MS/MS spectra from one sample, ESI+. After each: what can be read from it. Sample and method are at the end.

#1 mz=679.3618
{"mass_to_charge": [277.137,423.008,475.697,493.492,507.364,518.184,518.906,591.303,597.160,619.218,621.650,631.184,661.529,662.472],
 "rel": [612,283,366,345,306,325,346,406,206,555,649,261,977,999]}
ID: Unassigned. Observed at 12.0 min.

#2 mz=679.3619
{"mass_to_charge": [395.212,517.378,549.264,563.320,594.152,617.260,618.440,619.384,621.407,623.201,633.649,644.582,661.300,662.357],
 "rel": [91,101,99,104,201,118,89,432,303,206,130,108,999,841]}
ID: Unknown. Observed at 12.5 min.

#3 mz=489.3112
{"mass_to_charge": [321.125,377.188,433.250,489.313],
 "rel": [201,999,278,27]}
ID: C29H46O4P+; most likely C29H45O4P as [M+H]+. No structure assigned. Observed at 12.7 min.
Ranked candidates for C29H45O4P [M+H]+: bis(2,4-ditert-butylphenyl) methyl phosphate, COP(=O)(Oc1ccc(C(C)(C)C)cc1C(C)(C)C)Oc1ccc(C(C)(C)C)cc1C(C)(C)C 0.37; other 0.63
Peaks: 321.125 = C17H22O4P+; 377.188 = C21H30O4P+; 433.250 = C25H38O4P+ (C4H8 lost); 489.313 = C29H46O4P+ (precursor)

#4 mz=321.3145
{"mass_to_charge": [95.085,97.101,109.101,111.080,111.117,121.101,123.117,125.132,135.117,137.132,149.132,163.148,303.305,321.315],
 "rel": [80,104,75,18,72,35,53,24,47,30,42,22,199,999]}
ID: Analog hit: Lactobacillic acid | CCCCCCC1CC1CCCCCCCCCC(=O)O | [M+H-H2O]+ | delta +42.0470 | +C3H6. That gives C22H41O+. Observed at 13.8 min.
Peaks: 95.085 = C7H11+; 97.101 = C7H13+; 109.101 = C8H13+; 111.080 = C7H11O+; 111.117 = C8H15+; 121.101 = C9H13+; 123.117 = C9H15+; 125.132 = C9H17+; 135.117 = C10H15+; 137.132 = C10H17+; 149.132 = C11H17+; 163.148 = C12H19+; 303.305 = C22H39+ (H2O lost); 321.315 = C22H41O+ (precursor)

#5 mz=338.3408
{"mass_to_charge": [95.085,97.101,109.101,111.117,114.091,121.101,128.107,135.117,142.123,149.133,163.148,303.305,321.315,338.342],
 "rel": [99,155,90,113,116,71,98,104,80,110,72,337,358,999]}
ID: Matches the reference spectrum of FA 22:1 amide: C22H43NO, ion [M+H]+. The chain is known only by its carbons and double bonds. (fatty acid amide). Observed at 13.9 min.
Peaks: 97.101 = C7H13+; 109.101 = C8H13+; 111.117 = C8H15+; 114.091 = C6H12NO+; 121.101 = C9H13+; 128.107 = C7H14NO+; 135.117 = C10H15+; 142.123 = C8H16NO+; 149.133 = C11H17+; 163.148 = C12H19+; 303.305 = C22H39+ (H2O + NH3 lost); 321.315 = C22H41O+ (NH3 lost); 338.342 = C22H44NO+ (precursor)

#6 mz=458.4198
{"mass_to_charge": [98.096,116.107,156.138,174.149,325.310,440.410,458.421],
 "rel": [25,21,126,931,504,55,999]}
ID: C27H56NO4+; most likely C27H55NO4 as [M+H]+. No structure assigned. Class: Fatty Acyls. Observed at 14.6 min.
Ranked candidates for C27H55NO4 [M+H]+: CCCCCCCCCCCCCCCCCC(=O)OC(C)CN(CC(C)O)CC(C)O (in silico) 0.10; other 0.90
Peaks: 156.138 = C9H18NO+; 174.149 = C9H20NO2+; 325.310 = C21H41O2+; 440.410 = C27H54NO3+ (H2O lost); 458.421 = C27H56NO4+ (precursor)

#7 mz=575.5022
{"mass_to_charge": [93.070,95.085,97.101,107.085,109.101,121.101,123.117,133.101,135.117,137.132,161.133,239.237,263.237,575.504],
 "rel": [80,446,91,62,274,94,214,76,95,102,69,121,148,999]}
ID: Ion formula C37H67O4+; adduct and structure open. Class: Glycerolipids. Observed at 15.2 min.
Peaks: 93.070 = C7H9+; 95.085 = C7H11+; 97.101 = C7H13+; 107.085 = C8H11+; 109.101 = C8H13+; 121.101 = C9H13+; 123.117 = C9H15+; 133.101 = C10H13+; 135.117 = C10H15+; 137.132 = C10H17+; 161.133 = C12H17+; 239.237 = C16H31O+; 263.237 = C18H31O+; 575.504 = C37H67O4+ (precursor)

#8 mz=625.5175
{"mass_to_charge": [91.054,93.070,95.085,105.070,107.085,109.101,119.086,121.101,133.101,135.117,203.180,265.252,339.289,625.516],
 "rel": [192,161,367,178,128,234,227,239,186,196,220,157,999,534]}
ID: C41H69O4+; most likely C41H70O5 as [M+H-H2O]+. No structure assigned. Class: Glycerolipids. Observed at 15.2 min.
Peaks: 91.054 = C7H7+; 93.070 = C7H9+; 95.085 = C7H11+; 105.070 = C8H9+; 107.085 = C8H11+; 109.101 = C8H13+; 119.086 = C9H11+; 121.101 = C9H13+; 133.101 = C10H13+; 135.117 = C10H15+; 203.180 = C15H23+; 265.252 = C18H33O+; 339.289 = C21H39O3+; 625.516 = C41H69O4+ (precursor)

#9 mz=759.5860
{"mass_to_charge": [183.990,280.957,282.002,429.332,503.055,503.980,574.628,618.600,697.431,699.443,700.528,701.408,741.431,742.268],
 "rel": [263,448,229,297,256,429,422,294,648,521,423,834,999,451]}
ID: Not annotated. Observed at 15.9 min.

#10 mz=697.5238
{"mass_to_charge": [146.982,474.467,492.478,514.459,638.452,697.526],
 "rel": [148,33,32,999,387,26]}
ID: Lipid SM 32:1;O2 (C37H75N2O6P, [M+Na]+); chains and positions are not fixed. Observed at 15.9 min.
Peaks: 146.982 = C2H5NaO4P+; 514.459 = C32H61NNaO2+; 638.452 = C34H66NNaO6P+ (C3H9N lost); 697.526 = C37H75N2NaO6P+ (precursor)

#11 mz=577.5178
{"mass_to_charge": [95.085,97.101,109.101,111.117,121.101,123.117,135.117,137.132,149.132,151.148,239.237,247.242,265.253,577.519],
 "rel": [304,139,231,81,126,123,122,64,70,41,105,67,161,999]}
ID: Ion formula C37H69O4+; adduct and structure open. Class: Glycerolipids. Observed at 16.6 min.
Peaks: 95.085 = C7H11+; 97.101 = C7H13+; 109.101 = C8H13+; 111.117 = C8H15+; 121.101 = C9H13+; 123.117 = C9H15+; 135.117 = C10H15+; 137.132 = C10H17+; 149.132 = C11H17+; 151.148 = C11H19+; 239.237 = C16H31O+; 247.242 = C18H31+; 265.253 = C18H33O+; 577.519 = C37H69O4+ (precursor)

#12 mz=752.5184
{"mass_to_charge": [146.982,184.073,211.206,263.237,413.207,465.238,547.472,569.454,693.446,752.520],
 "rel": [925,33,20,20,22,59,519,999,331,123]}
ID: C40H76NNaO8P+; most likely C40H76NO8P as [M+Na]+. No structure assigned. Class: Glycerophospholipids. Observed at 16.8 min.
Peaks: 146.982 = C2H5NaO4P+; 465.238 = C23H39NaO6P+; 547.472 = C35H63O4+; 693.446 = C37H67NaO8P+ (C3H9N lost); 752.520 = C40H76NNaO8P+ (precursor)

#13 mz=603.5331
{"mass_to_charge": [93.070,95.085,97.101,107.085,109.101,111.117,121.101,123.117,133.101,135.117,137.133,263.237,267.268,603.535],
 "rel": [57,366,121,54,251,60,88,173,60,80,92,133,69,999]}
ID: C39H71O4+; most likely C39H72O5 as [M+H-H2O]+. No structure assigned. Class: Glycerolipids. Observed at 17.1 min.
Peaks: 93.070 = C7H9+; 95.085 = C7H11+; 97.101 = C7H13+; 107.085 = C8H11+; 109.101 = C8H13+; 111.117 = C8H15+; 121.101 = C9H13+; 123.117 = C9H15+; 133.101 = C10H13+; 135.117 = C10H15+; 137.133 = C10H17+; 263.237 = C18H31O+; 267.268 = C18H35O+; 603.535 = C39H71O4+ (precursor)

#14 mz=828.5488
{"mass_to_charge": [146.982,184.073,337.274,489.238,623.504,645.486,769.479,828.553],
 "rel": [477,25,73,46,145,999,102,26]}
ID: C46H80NNaO8P+; most likely C46H80NO8P as [M+Na]+. No structure assigned. Class: Glycerophospholipids. Observed at 17.3 min.
Peaks: 146.982 = C2H5NaO4P+; 337.274 = C21H37O3+; 623.504 = C41H67O4+; 769.479 = C43H71NaO8P+ (C3H9N lost); 828.553 = C46H80NNaO8P+ (precursor)

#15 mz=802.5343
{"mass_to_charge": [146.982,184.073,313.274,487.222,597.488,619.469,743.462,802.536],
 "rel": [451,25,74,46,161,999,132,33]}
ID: C44H78NNaO8P+; most likely C44H78NO8P as [M+Na]+. No structure assigned. Class: Glycerophospholipids. Observed at 17.5 min.
Peaks: 146.982 = C2H5NaO4P+; 313.274 = C19H37O3+; 487.222 = C25H37NaO6P+; 597.488 = C39H65O4+; 743.462 = C41H69NaO8P+ (C3H9N lost); 802.536 = C44H78NNaO8P+ (precursor)

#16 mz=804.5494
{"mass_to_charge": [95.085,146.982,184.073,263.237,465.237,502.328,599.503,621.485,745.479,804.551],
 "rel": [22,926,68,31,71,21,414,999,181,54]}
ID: C44H80NNaO8P+; most likely C44H80NO8P as [M+Na]+. No structure assigned. Class: Glycerophospholipids. Observed at 17.7 min.
Peaks: 146.982 = C2H5NaO4P+; 465.237 = C23H39NaO6P+; 745.479 = C41H71NaO8P+ (C3H9N lost); 804.551 = C44H80NNaO8P+ (precursor)

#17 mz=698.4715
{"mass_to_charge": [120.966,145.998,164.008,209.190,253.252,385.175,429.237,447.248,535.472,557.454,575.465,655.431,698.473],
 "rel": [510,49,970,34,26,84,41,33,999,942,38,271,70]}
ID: C36H70NNaO8P+; most likely C36H70NO8P as [M+Na]+. No structure assigned. Class: Glycerophospholipids. Observed at 18.0 min.
Peaks: 145.998 = C2H6NNaO3P+; 164.008 = C2H8NNaO4P+; 385.175 = C17H31NaO6P+; 429.237 = C20H39NaO6P+; 535.472 = C34H63O4+; 557.454 = C34H62NaO4+; 655.431 = C34H65NaO8P+ (C2H5N lost); 698.473 = C36H70NNaO8P+ (precursor)

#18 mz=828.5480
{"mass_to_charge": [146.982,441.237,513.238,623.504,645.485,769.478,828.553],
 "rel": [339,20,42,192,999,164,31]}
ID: C46H80NNaO8P+; most likely C46H80NO8P as [M+Na]+. No structure assigned. Class: Glycerophospholipids. Observed at 18.3 min.
Peaks: 146.982 = C2H5NaO4P+; 513.238 = C27H39NaO6P+; 623.504 = C41H67O4+; 769.478 = C43H71NaO8P+ (C3H9N lost); 828.553 = C46H80NNaO8P+ (precursor)

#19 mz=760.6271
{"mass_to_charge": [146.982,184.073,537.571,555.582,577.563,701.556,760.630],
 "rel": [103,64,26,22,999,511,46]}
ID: No annotation. Observed at 18.5 min.

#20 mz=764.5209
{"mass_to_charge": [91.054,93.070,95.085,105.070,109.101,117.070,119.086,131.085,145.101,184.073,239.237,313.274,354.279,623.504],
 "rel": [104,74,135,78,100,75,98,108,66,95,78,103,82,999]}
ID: Ion formula C43H75NO8P+; adduct and structure open. Class: Glycerophospholipids. Observed at 18.7 min.
Peaks: 91.054 = C7H7+; 93.070 = C7H9+; 95.085 = C7H11+; 105.070 = C8H9+; 109.101 = C8H13+; 117.070 = C9H9+; 119.086 = C9H11+; 131.085 = C10H11+; 145.101 = C11H13+; 184.073 = C5H15NO4P+; 239.237 = C16H31O+; 313.274 = C19H37O3+; 354.279 = C24H36NO+; 623.504 = C41H67O4+

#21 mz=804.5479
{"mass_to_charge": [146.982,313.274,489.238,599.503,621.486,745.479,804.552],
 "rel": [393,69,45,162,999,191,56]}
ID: C44H80NNaO8P+; most likely C44H80NO8P as [M+Na]+. No structure assigned. Class: Glycerophospholipids. Observed at 18.8 min.
Peaks: 146.982 = C2H5NaO4P+; 313.274 = C19H37O3+; 489.238 = C25H39NaO6P+; 599.503 = C39H67O4+; 745.479 = C41H71NaO8P+ (C3H9N lost); 804.552 = C44H80NNaO8P+ (precursor)

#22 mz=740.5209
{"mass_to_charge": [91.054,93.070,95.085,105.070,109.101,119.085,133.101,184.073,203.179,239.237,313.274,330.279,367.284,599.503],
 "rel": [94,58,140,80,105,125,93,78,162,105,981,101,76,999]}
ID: Ion formula C41H75NO8P+; adduct and structure open. Class: Glycerophospholipids. Observed at 19.1 min.
Peaks: 91.054 = C7H7+; 93.070 = C7H9+; 95.085 = C7H11+; 105.070 = C8H9+; 109.101 = C8H13+; 119.085 = C9H11+; 133.101 = C10H13+; 184.073 = C5H15NO4P+; 203.179 = C15H23+; 239.237 = C16H31O+; 313.274 = C19H37O3+; 330.279 = C22H36NO+; 367.284 = C22H39O4+; 599.503 = C39H67O4+

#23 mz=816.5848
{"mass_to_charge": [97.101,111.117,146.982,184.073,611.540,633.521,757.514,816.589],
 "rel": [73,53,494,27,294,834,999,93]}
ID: C46H84NNaO7P+; most likely C46H84NO7P as [M+Na]+. No structure assigned. Class: Glycerophospholipids. Observed at 20.0 min.
Peaks: 97.101 = C7H13+; 111.117 = C8H15+; 146.982 = C2H5NaO4P+; 611.540 = C41H71O3+; 757.514 = C43H75NaO7P+ (C3H9N lost); 816.589 = C46H84NNaO7P+ (precursor)

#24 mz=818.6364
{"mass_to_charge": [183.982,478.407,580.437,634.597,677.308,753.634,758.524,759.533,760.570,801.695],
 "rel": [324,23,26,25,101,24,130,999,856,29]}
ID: Not annotated. Observed at 20.3 min.

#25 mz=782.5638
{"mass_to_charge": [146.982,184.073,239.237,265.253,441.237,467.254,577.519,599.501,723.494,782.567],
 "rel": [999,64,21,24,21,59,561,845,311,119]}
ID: Lipid PC 34:1 (C42H82NO8P, [M+Na]+); chains and positions are not fixed. Observed at 20.4 min.
Peaks: 146.982 = C2H5NaO4P+; 467.254 = C23H41NaO6P+; 577.519 = C37H69O4+; 723.494 = C39H73NaO8P+ (C3H9N lost); 782.567 = C42H82NNaO8P+ (precursor)

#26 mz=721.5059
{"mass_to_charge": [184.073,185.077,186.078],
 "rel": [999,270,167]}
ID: Unknown. Observed at 21.2 min.

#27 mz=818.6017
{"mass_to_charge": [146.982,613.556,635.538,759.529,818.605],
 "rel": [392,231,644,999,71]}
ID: C46H86NNaO7P+; most likely C46H86NO7P as [M+Na]+. No structure assigned. Class: Glycerophospholipids. Observed at 21.7 min.
Peaks: 146.982 = C2H5NaO4P+; 613.556 = C41H73O3+; 759.529 = C43H77NaO7P+ (C3H9N lost); 818.605 = C46H86NNaO7P+ (precursor)

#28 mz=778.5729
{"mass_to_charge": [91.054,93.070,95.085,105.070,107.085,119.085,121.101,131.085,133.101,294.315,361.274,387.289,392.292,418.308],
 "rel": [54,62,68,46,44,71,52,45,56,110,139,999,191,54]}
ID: Ion formula C45H81NO7P+; adduct and structure open. Class: Glycerophospholipids. Observed at 21.9 min.
Peaks: 91.054 = C7H7+; 93.070 = C7H9+; 95.085 = C7H11+; 105.070 = C8H9+; 107.085 = C8H11+; 119.085 = C9H11+; 121.101 = C9H13+; 131.085 = C10H11+; 133.101 = C10H13+; 294.315 = C20H40N+; 361.274 = C23H37O3+; 387.289 = C25H39O3+; 392.292 = C20H43NO4P+; 418.308 = C22H45NO4P+

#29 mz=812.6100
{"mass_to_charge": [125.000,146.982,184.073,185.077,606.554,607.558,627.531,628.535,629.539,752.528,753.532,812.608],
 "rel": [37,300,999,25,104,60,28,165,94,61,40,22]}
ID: C46H87NO8P+; most likely C46H86NO8P as [M+H]+. No structure assigned. Class: Glycerophospholipids. Observed at 22.0 min.
Peaks: 184.073 = C5H15NO4P+; 812.608 = C46H87NO8P+ (precursor)

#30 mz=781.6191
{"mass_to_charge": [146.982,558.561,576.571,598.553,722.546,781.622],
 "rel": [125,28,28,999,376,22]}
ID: C43H87N2NaO6P+; most likely C43H87N2O6P as [M+Na]+. No structure assigned. Class: Sphingolipids. Observed at 22.1 min.
Peaks: 146.982 = C2H5NaO4P+; 722.546 = C40H78NNaO6P+ (C3H9N lost); 781.622 = C43H87N2NaO6P+ (precursor)

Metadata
MS platform: LTQ Velos ETD
Method: LC-MS/MS lipidomics, positive mode
Run type: pooled QC
Study: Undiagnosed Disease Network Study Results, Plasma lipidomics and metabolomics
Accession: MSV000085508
